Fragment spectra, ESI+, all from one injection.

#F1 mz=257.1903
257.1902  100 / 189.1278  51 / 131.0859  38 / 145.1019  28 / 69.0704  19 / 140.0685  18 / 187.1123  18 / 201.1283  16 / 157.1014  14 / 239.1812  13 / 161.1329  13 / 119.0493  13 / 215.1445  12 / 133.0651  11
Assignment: The ion is C18H25O+. Estimated probability 0.99. Observed at 7.0 min.
Peaks:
  69.0704: C5H9+ loss of C13H16O
  119.0493: C8H7O+ loss of C10H18
  131.0859: C10H11+ loss of C8H14O
  133.0651: C9H9O+ loss of C9H16
  145.1019: C11H13+ loss of C7H12O
  157.1014: C12H13+ loss of C6H12O
  161.1329: C12H17+ loss of C6H8O
  187.1123: C13H15O+ loss of C5H10
  189.1278: C13H17O+ loss of C5H8
  201.1283: C14H17O+ loss of C4H8
  215.1445: C15H19O+ loss of C3H6
  257.1902: precursor

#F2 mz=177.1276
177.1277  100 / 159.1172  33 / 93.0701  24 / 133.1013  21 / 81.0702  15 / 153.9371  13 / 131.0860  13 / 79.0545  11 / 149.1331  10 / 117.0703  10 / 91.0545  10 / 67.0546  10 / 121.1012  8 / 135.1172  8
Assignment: The ion is C12H17O+. Estimated probability 1.00. Observed at 6.6 min.
Peaks:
  67.0546: C5H7+ loss of C7H10O
  79.0545: C6H7+ loss of C6H10O
  81.0702: C6H9+ loss of C6H8O
  91.0545: C7H7+ loss of C5H10O
  93.0701: C7H9+ loss of C5H8O
  117.0703: C9H9+ loss of C3H8O
  121.1012: C9H13+ loss of C3H4O
  131.0860: C10H11+ loss of C2H6O
  133.1013: C10H13+ loss of C2H4O
  135.1172: C10H15+ loss of C2H2O
  149.1331: C11H17+ loss of CO
  159.1172: C12H15+ loss of H2O
  177.1277: precursor

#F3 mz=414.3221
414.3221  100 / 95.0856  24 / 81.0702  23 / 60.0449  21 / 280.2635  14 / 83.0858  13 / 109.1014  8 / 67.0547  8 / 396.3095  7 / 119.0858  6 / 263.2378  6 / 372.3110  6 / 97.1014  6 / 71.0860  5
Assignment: The ion is C23H44NO5+. Estimated probability 0.99. Observed at 6.7 min.
Peaks:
  60.0449: C2H6NO+
  67.0547: C5H7+
  71.0860: C5H11+
  81.0702: C6H9+
  83.0858: C6H11+
  95.0856: C7H11+
  97.1014: C7H13+
  109.1014: C8H13+
  119.0858: C9H11+
  263.2378: C18H31O+ loss of C5H13NO4
  280.2635: C18H34NO+ loss of C5H10O4
  372.3110: C21H42NO4+ loss of C2H2O
  396.3095: C23H42NO4+ loss of H2O
  414.3221: precursor

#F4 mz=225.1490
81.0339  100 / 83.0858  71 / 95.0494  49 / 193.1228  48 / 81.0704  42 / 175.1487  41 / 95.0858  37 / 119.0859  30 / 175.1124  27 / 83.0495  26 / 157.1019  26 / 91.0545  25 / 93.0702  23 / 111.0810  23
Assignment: Ion C13H21O3+, likely [M+H]+ of C13H20O3; structure open. Estimated probability 0.98. Observed at 6.6 min.
Peaks:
  81.0339: C5H5O+ loss of C8H16O2
  81.0704: C6H9+ loss of C7H12O3
  83.0495: C5H7O+ loss of C8H14O2
  83.0858: C6H11+ loss of C7H10O3
  91.0545: C7H7+ loss of C6H14O3
  93.0702: C7H9+ loss of C6H12O3
  95.0494: C6H7O+ loss of C7H14O2
  95.0858: C7H11+ loss of C6H10O3
  111.0810: C7H11O+ loss of C6H10O2
  119.0859: C9H11+ loss of C4H10O3
  157.1019: C12H13+ loss of CH8O3
  175.1124: C12H15O+ loss of CH6O2
  193.1228: C12H17O2+ loss of CH4O
Chance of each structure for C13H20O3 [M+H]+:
  methyl 8-(furan-2-yl)octanoate, COC(=O)CCCCCCCc1ccco1 (46%)
  1-(furan-2-yl)-6-methoxy-6-methylheptan-3-one, COC(C)(C)CCC(=O)CCc1ccco1 (4%)
  none of these (50%)

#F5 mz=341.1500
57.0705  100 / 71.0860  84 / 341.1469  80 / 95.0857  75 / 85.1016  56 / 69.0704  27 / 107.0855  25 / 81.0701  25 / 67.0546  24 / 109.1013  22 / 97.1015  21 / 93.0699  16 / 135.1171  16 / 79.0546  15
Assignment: Precursor ion composition C19H21N2O4+; no structure assigned. Observed at 7.0 min.
Peaks:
  57.0705: C4H9+
  67.0546: C5H7+
  69.0704: C5H9+
  71.0860: C5H11+
  79.0546: C6H7+
  81.0701: C6H9+
  85.1016: C6H13+
  93.0699: C7H9+
  95.0857: C7H11+
  97.1015: C7H13+
  107.0855: C8H11+
  109.1013: C8H13+
  135.1171: C10H15+
  341.1469: precursor

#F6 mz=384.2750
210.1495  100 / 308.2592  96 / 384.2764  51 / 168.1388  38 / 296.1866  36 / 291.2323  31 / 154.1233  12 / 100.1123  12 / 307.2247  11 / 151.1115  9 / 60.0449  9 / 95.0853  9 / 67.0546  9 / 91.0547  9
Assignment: The ion is C21H38NO5+. Estimated probability 0.96. Observed at 6.6 min.
Peaks:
  60.0449: C2H6NO+
  67.0546: C5H7+
  91.0547: C7H7+
  95.0853: C7H11+
  100.1123: C6H14N+
  151.1115: C10H15O+
  154.1233: C9H16NO+
  168.1388: C10H18NO+
  210.1495: C12H20NO2+ loss of C9H18O3
  291.2323: C19H31O2+ loss of C2H7NO3
  296.1866: C16H26NO4+ loss of C5H12O
  308.2592: C19H34NO2+ loss of C2H4O3
  384.2764: precursor

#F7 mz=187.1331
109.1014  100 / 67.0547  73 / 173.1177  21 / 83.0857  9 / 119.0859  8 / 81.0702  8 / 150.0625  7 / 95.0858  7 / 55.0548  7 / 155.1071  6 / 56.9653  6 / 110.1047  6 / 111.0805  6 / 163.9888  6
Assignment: Ion C10H19O3+, likely [M+H]+ of C10H18O3; structure open. Estimated probability 0.98. Observed at 6.6 min.
Peaks:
  55.0548: C4H7+ loss of C6H12O3
  67.0547: C5H7+ loss of C5H12O3
  81.0702: C6H9+ loss of C4H10O3
  83.0857: C6H11+ loss of C4H8O3
  95.0858: C7H11+ loss of C3H8O3
  109.1014: C8H13+ loss of C2H6O3
  111.0805: C7H11O+ loss of C3H8O2
  119.0859: C9H11+ loss of CH8O3
  155.1071: C9H15O2+ loss of CH4O
  173.1177: C9H17O3+ loss of CH2
Chance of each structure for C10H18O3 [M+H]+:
  Methyl 9-oxononanoate, COC(=O)CCCCCCCC=O (33%)
  none of these (67%)

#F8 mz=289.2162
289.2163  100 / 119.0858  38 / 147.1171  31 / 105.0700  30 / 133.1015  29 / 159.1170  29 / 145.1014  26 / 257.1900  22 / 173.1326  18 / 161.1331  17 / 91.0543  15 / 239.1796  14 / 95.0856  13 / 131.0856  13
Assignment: The ion is C19H29O2+. Estimated probability 1.00. Observed at 7.1 min.
Peaks:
  91.0543: C7H7+ loss of C12H22O2
  95.0856: C7H11+ loss of C12H18O2
  105.0700: C8H9+ loss of C11H20O2
  119.0858: C9H11+ loss of C10H18O2
  131.0856: C10H11+ loss of C9H18O2
  133.1015: C10H13+ loss of C9H16O2
  145.1014: C11H13+ loss of C8H16O2
  147.1171: C11H15+ loss of C8H14O2
  159.1170: C12H15+ loss of C7H14O2
  161.1331: C12H17+ loss of C7H12O2
  173.1326: C13H17+ loss of C6H12O2
  239.1796: C18H23+ loss of CH6O2
  257.1900: C18H25O+ loss of CH4O
  289.2163: precursor

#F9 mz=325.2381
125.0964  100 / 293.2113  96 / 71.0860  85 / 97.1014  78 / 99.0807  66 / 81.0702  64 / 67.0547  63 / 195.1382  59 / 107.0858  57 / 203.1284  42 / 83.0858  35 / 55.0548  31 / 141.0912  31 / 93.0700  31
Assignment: The ion is C19H33O4+. Class: Fatty Acyls. Estimated probability 0.99. Observed at 6.6 min.
Peaks:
  55.0548: C4H7+
  67.0547: C5H7+
  71.0860: C5H11+
  81.0702: C6H9+
  83.0858: C6H11+
  93.0700: C7H9+
  97.1014: C7H13+
  99.0807: C6H11O+
  107.0858: C8H11+
  125.0964: C8H13O+
  141.0912: C8H13O2+ loss of C11H20O2
  195.1382: C12H19O2+ loss of C7H14O2
  203.1284: C10H19O4+ loss of C9H14
  293.2113: C18H29O3+ loss of CH4O

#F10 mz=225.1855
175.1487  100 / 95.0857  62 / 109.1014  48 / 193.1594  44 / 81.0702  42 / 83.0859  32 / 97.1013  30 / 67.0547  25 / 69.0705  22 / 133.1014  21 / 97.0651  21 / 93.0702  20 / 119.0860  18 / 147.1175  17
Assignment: The ion is C14H25O2+. Class: Fatty Acyls. Estimated probability 0.98. Observed at 6.5 min.
Peaks:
  67.0547: C5H7+ loss of C9H18O2
  69.0705: C5H9+ loss of C9H16O2
  81.0702: C6H9+ loss of C8H16O2
  83.0859: C6H11+ loss of C8H14O2
  93.0702: C7H9+ loss of C7H16O2
  95.0857: C7H11+ loss of C7H14O2
  97.0651: C6H9O+ loss of C8H16O
  97.1013: C7H13+ loss of C7H12O2
  109.1014: C8H13+ loss of C6H12O2
  119.0860: C9H11+ loss of C5H14O2
  147.1175: C11H15+ loss of C3H10O2
  175.1487: C13H19+ loss of CH6O2
  193.1594: C13H21O+ loss of CH4O

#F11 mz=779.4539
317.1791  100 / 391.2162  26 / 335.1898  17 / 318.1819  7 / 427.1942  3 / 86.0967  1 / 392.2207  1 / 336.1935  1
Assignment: No confident match or formula. Observed at 6.9 min.

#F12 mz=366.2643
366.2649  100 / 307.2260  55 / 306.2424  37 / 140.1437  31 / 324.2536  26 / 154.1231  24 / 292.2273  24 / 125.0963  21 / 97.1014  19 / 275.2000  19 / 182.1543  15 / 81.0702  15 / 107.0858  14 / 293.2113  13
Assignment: The ion is C21H36NO4+. Estimated probability 0.99. Observed at 7.0 min.
Peaks:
  81.0702: C6H9+
  97.1014: C7H13+
  107.0858: C8H11+
  125.0963: C8H13O+
  140.1437: C9H18N+
  154.1231: C9H16NO+
  182.1543: C11H20NO+ loss of C10H16O3
  275.2000: C18H27O2+ loss of C3H9NO2
  292.2273: C18H30NO2+ loss of C3H6O2
  293.2113: C18H29O3+ loss of C3H7NO
  306.2424: C19H32NO2+ loss of C2H4O2
  307.2260: C19H31O3+ loss of C2H5NO
  324.2536: C19H34NO3+ loss of C2H2O
  366.2649: precursor

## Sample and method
Species: Mus musculus
Acquired on: Q Exactive
Method: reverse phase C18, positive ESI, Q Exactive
Material: stomach
Extract: methanol-water (1:1)
Title: ABX 3D Mouse Plates 1-16
